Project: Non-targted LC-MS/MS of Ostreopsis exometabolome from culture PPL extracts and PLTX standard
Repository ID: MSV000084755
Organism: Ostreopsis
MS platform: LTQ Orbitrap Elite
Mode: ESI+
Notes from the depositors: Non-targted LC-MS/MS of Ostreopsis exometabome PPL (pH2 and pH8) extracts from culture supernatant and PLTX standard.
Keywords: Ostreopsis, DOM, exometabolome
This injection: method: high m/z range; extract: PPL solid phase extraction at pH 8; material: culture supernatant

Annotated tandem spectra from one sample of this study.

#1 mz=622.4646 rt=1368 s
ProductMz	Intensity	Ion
622.4640	100.0	C34H65NNaO7+ precursor
362.2291	35.7	C19H33NNaO4+
565.4427	20.3
547.4330	16.7	C32H60NaO5+
98.0208	13.6	C2H5NNaO2+
604.4515	13.0	C34H63NNaO6+
566.4465	8.7
380.2402	8.5	C19H35NNaO5+
548.4385	6.4
605.4569	6.3
398.2518	6.2
363.2332	5.8
323.2198	3.8
341.2285	3.6	C17H34NaO5+
Call: Likely formula C34H65NO7 ([M+Na]+, ion C34H65NNaO7+). Likely class: Carboxylic acids and derivatives. Estimated probability 0.98.

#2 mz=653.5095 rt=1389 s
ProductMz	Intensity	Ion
145.0606	100.0	C5H9N2O3+
395.2894	14.6	C22H39N2O4+
310.2371	10.7	C18H32NO3+
116.0340	10.6	C4H6NO3+
413.3000	5.9	C22H41N2O5+
280.2628	5.7	C18H34NO+
106.0493	2.9
377.2794	2.8
233.2261	2.5
135.1163	2.3
97.1007	2.2
251.2365	2.1
95.0853	2.1
Call: Likely formula C37H68N2O7 ([M+H]+, ion C37H69N2O7+). Likely class: Carboxylic acids and derivatives. Estimated probability 1.00.
Possible structures for C37H68N2O7 [M+H]+ (probability): 0.46 CC(C)CCCCCCCC=CCCC(=O)OC(CCCCCCCCCCCC(C)C)CC(=O)NCC(=O)NC(CO)C(=O)O; 0.09 CCCCCC=CCCCCCCCC(=O)OC(CCCCCCCC)CCCCCCCC(=O)NCC(=O)NC(CO)C(=O)O; 0.45 other

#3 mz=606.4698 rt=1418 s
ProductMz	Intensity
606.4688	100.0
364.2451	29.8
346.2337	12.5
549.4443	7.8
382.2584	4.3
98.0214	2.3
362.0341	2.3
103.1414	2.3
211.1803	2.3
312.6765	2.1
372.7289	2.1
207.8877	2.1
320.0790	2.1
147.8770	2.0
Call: No annotation.

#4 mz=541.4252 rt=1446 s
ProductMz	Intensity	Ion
209.1534	100.0	C13H21O2+
333.2784	97.3	C22H37O2+
221.1533	36.1	C14H21O2+
165.0909	19.3	C10H13O2+
153.0908	16.9	C9H13O2+
277.2159	15.2	C18H29O2+
109.0282	2.6
235.1696	2.4
249.2216	2.1
Call: Ion formula probably C35H57O4+. Estimated probability 0.61.
